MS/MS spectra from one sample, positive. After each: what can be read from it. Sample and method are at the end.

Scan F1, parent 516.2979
	126.0216;93.8 "C2H8NO3S+"
	135.1160;12.7 "C10H15+"
	145.1002;12.7 "C11H13+"
	147.1166;17.5 "C11H15+"
	159.1157;35.8 "C12H15+"
	161.1322;37.0 "C12H17+"
	173.1324;11.4 "C13H17+"
	175.1468;12.4 "C13H19+"
	185.1313;17.1 "C14H17+"
	199.1474;20.7 "C15H19+"
	208.0623;27.4 "C7H14NO4S+"
	209.1308;12.5 "C16H17+"
	213.1618;17.2 "C16H21+"
	271.0590;14.0
	319.2401;27.3 "C24H31+"
	337.2511;100.0 "C24H33O+"
	338.2559;26.6
	355.2615;35.5 "C24H35O2+"
	462.2661;87.8 "C26H40NO4S+ loss of 3 H2O"
	463.2700;26.5
	480.2750;29.9 "C26H42NO5S+ loss of 2 H2O"
	481.2781;11.7
Call: Ion C26H46NO7S+, likely [M+H]+ of C26H45NO7S; structure open. Class: Steroids and steroid derivatives. Elutes at 5.0 min.
Ranked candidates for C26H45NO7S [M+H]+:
0.30 taurohyocholic acid, CC(CCC(=O)NCCS(=O)(=O)O)C1CCC2C3C(O)C(O)C4CC(O)CCC4(C)C3CCC12C
0.05 CC(CCC(=O)NCCS(=O)(=O)O)C1CCC2C3(O)CCC4CC(O)CCC4(C)C3CC(O)C12C
0.03 CC(CCC(=O)NCCS(=O)(=O)O)C1CCC2C3CC(O)C4CC(O)CCC4(C)C3CC(O)C12C
0.62 not listed

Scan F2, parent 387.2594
	110.0715;9.8 "C5H8N3+"
	129.1008;20.2
	130.0469;9.9
	136.0740;13.6 "C6H8N4+•"
	143.1174;100.0 "C7H15N2O+"
	144.1215;8.7
	153.0665;8.0
	159.1137;7.6
	167.0784;7.5
	171.0752;7.3 "C7H11N2O3+"
	171.1116;44.4 "C8H15N2O2+"
	171.1477;12.3 "C9H19N2O+"
	172.1136;9.9
	173.1252;9.1
	175.1175;8.8 "C6H15N4O2+"
	183.1454;8.1
	199.1073;8.0 "C9H15N2O3+"
	199.1464;7.3 "C15H19+"
	201.1196;9.5
	209.0895;7.9
	217.1528;26.8 "C10H21N2O3+"
	244.1642;7.6 "C11H22N3O3+"
Call: Ion C18H35N4O5+, likely [M+H]+ of C18H34N4O5; structure open. Class: Polypeptides. Elutes at 2.8 min.
Ranked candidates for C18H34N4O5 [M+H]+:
0.16 CC(N)C(=O)NC(C(=O)NC(C(=O)NC(C(=O)O)C(C)C)C(C)C)C(C)C (in silico)
0.84 not listed

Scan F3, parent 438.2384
	119.0497;10.6 "C8H7O+ from *C=Cc1ccc(O)cc1"
	147.0441;100.0 "C9H7O2+ coumaroyl acylium"
	148.0477;8.8
	203.1170;7.6 "C12H15N2O+"
	204.1017;80.8 "C12H14NO2+ from *CCCNC(=O)C=Cc1ccc(O)cc1"
	205.1047;13.1
	218.1172;5.9
	221.1270;7.3 "C12H17N2O2+ from *NCCCNC(=O)C=Cc1ccc(O)cc1"
	274.1919;4.3
	275.1739;24.4 "C16H23N2O2+"
	276.1773;4.7
	292.2011;43.8 "C16H26N3O2+"
	293.2048;6.5
	438.2377;10.1 "precursor"
Call: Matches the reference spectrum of Dicoumaroyl Spermidine. Formula C25H31N3O4, ion [M+H]+, structure O=C(C=Cc1ccc(O)cc1)NCCCCNCCCNC(=O)C=Cc1ccc(O)cc1. Class: Benzenoids / Benzene and substituted derivatives. Elutes at 3.9 min.

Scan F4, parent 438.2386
	119.0492;9.1 "C8H7O+ from *C=Cc1ccc(O)cc1"
	147.0443;100.0 "C9H7O2+ coumaroyl acylium"
	148.0469;9.3
	203.1166;6.2 "C12H15N2O+"
	204.1019;82.9 "C12H14NO2+ from *CCCNC(=O)C=Cc1ccc(O)cc1"
	205.1041;9.4
	218.1169;4.9
	221.1278;7.8 "C12H17N2O2+ from *NCCCNC(=O)C=Cc1ccc(O)cc1"
	274.1900;4.9 "C16H24N3O+"
	275.1747;18.9 "C16H23N2O2+"
	276.1773;4.9
	292.2013;42.4 "C16H26N3O2+"
	293.2046;9.4
	438.2372;8.8 "precursor"
Call: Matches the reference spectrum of Dicoumaroyl Spermidine. Formula C25H31N3O4, ion [M+H]+, structure O=C(C=Cc1ccc(O)cc1)NCCCCNCCCNC(=O)C=Cc1ccc(O)cc1. Belongs to Benzenoids > Benzene and substituted derivatives. Elutes at 3.9 min.

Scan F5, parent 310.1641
	119.0484;13.3 "C8H7O+"
	120.0808;9.2
	136.0764;3.5
	147.0441;17.0 "C9H7O2+"
	151.0404;3.4
	164.0492;3.9
	173.1279;3.6
	175.0386;32.8
	176.0409;7.3
	179.0697;3.5 "C10H11O3+"
	185.1069;3.0
	207.0643;39.5 "C11H11O4+"
	208.0675;3.6
	236.0659;7.2
	251.0899;100.0 "C13H15O5+ loss of C3H9N"
	252.0951;17.6
Call: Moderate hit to Sinapine, COc1cc(C=CC(=O)OCC[N+](C)(C)C)cc(OC)c1O; C16H24NO5 as [M]+. The formula is firmer than the structure. Class: Cinnamic acids and derivatives. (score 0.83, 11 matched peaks). Elutes at 2.7 min.

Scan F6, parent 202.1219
	130.0666;3.3
	131.0734;8.9
	144.0812;3.3
	145.0878;13.8 "C10H11N+•"
	146.0952;8.4 "C10H12N+ loss of C3H4O"
	158.0616;3.1
	159.0670;12.1 "C10H9NO+•"
	173.0841;7.1
	174.0907;100.0 "C11H12NO+ loss of C2H4"
	175.0947;14.1
	202.1211;18.8 "precursor"
Call: Ion C13H16NO+, likely [M+H]+ of C13H15NO; structure open. Class: Quinolines and derivatives. Elutes at 3.6 min.
Ranked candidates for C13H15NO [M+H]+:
0.53 6-ethoxy-2,4-dimethylquinoline, CCOc1ccc2nc(C)cc(C)c2c1
0.47 not listed

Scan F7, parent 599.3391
	120.0810;9.9 "C8H10N+"
	141.1017;35.4 "C7H13N2O+"
	143.1176;7.3 "C7H15N2O+"
	157.1339;5.8 "C8H17N2O+"
	169.0968;100.0 "C8H13N2O2+"
	170.0983;10.0
	171.1118;6.8 "C8H15N2O2+"
	185.1272;11.0 "C9H17N2O2+"
	201.1224;33.7 "C9H17N2O3+"
	203.1378;20.2 "C9H19N2O3+"
	229.1181;17.3
	254.1850;10.3 "C13H24N3O2+"
	282.1803;36.0 "C14H24N3O3+"
	326.1706;29.0 "C15H24N3O5+"
	327.1697;7.2 "C19H23N2O3+"
	371.2279;45.9
	372.2301;9.7
	397.2079;28.7 "C18H29N4O6+"
	398.2105;8.2
	441.2668;9.6
	510.2908;6.5 "C24H40N5O7+ loss of C3H7NO2"
	514.8020;5.5
Call: Ion C27H47N6O9+, likely [M+H]+ of C27H46N6O9; structure open. Class: Polypeptides. Elutes at 3.9 min.

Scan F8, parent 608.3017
	120.0801;100.0 "C8H10N+"
	129.1025;21.7
	133.0596;43.1 "C4H9N2O3+"
	143.1165;26.3 "C7H15N2O+"
	159.0768;16.7 "C6H11N2O3+"
	171.1126;29.2 "C8H15N2O2+"
	175.1206;12.1
	199.0670;11.7
	201.1209;12.8
	205.0953;21.0
	215.1365;18.9
	216.0955;34.6 "C6H12N6O3+•"
	234.1067;18.5 "C8H16N3O5+"
	235.1073;17.9 "C12H15N2O3+"
	273.1180;46.3
	288.1295;11.8
	305.1606;14.8 "C15H21N4O3+"
	306.1439;26.3
	322.1863;46.3
	420.1837;30.0
	438.1938;25.7
	476.2536;14.9 "C26H32N6O3+•"
Call: Ion C27H42N7O9+, likely [M+H]+ of C27H41N7O9; structure open. Elutes at 3.8 min.

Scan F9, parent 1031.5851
	126.0208;9.3
	244.1281;3.2
	337.2508;7.9
	338.2557;3.3
	355.2657;4.5 "C21H39O2S+"
	373.2762;4.3 "C21H41O3S+"
	452.2753;3.1
	462.2655;35.4
	463.2682;15.7
	464.2718;4.1
	480.2760;100.0
	481.2779;29.0
	482.2779;9.2
	498.2890;18.6
	499.2859;5.4
	516.2949;12.1
	517.3024;3.4
	1031.5853;3.1 "precursor"
Call: The ion is C52H91N2O14S2+. Class: Steroids and steroid derivatives. Elutes at 5.0 min.
Ranked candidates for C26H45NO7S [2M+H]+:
0.30 taurohyocholic acid, CC(CCC(=O)NCCS(=O)(=O)O)C1CCC2C3C(O)C(O)C4CC(O)CCC4(C)C3CCC12C
0.70 not listed

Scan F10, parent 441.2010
	117.0334;4.5 "C8H5O+"
	145.0282;33.1 "C9H5O2+"
	146.0299;3.0
	149.0594;3.8 "C9H9O2+ from *C=Cc1ccc(O)c(OC)c1"
	177.0542;100.0 "C10H9O3+ feruloyl acylium"
	178.0577;11.0
	265.1526;11.4 "C14H21N2O3+ from *NCCCCNC(=O)C=Cc1ccc(O)c(OC)c1"
Call: [M+H]+, C24H28N2O6, COc1cc(C=CC(=O)NCCCCNC(=O)C=Cc2ccc(O)c(OC)c2)ccc1O, Diferuloyl putrescine [level 2]. Class: Benzenoids > Phenols. Elutes at 5.0 min.

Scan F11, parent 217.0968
	103.0519;4.1
	114.9450;4.3
	115.0548;6.8 "C9H7+"
	117.0726;15.9
	126.0422;4.6
	130.0617;9.1
	131.0054;7.5
	134.0184;4.5
	143.0716;16.2 "C10H9N+•"
	143.9200;4.6
	143.9940;4.1
	144.0798;100.0 "C10H10N+ loss of C2H3NO2"
	144.1182;5.0
	145.0817;12.2
	147.0695;4.1
	158.0810;4.7
	171.0638;4.4
	171.9709;5.4
	174.0441;5.0
	174.0860;4.4
	179.0020;5.3
	192.0167;4.1
Call: Ion C12H13N2O2+, likely [M+H]+ of C12H12N2O2; structure open. Class: Indoles and derivatives. Elutes at 1.7 min.

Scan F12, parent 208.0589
	92.0535;5.5
	106.0624;4.3
	116.0492;16.4 "C8H6N+ loss of C2H4O4"
	128.0612;3.0
	134.0596;22.7 "C8H8NO+ loss of C2H2O3"
	135.0578;4.4
	144.0441;51.3 "C9H6NO+ loss of CH2O2 + H2O"
	145.0434;3.9
	148.0373;13.4
	149.0512;3.0
	154.9956;3.1
	162.0535;100.0 "C9H8NO2+ loss of CH2O2"
	163.0574;10.6
	170.9702;3.2
Call: Ion C10H10NO4+, likely [M+H]+ of C10H9NO4; structure open. Class: Indoles and derivatives. Elutes at 1.8 min.
Ranked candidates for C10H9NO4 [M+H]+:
0.14 2-(7-hydroxy-2-oxo-1,3-dihydroindol-3-yl)acetic acid, O=C(O)CC1C(=O)Nc2c(O)cccc21
0.05 2-(6-hydroxy-2-oxo-1,3-dihydroindol-3-yl)acetic acid, O=C(O)CC1C(=O)Nc2cc(O)ccc21
0.03 2-(5-hydroxy-2-oxo-1,3-dihydroindol-3-yl)acetic acid, O=C(O)CC1C(=O)Nc2ccc(O)cc21 (in silico)
0.78 not listed

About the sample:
MS platform: maXis
Preparation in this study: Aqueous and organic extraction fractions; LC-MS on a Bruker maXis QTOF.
Run type: pooled QC
Data set: Mouse dataset
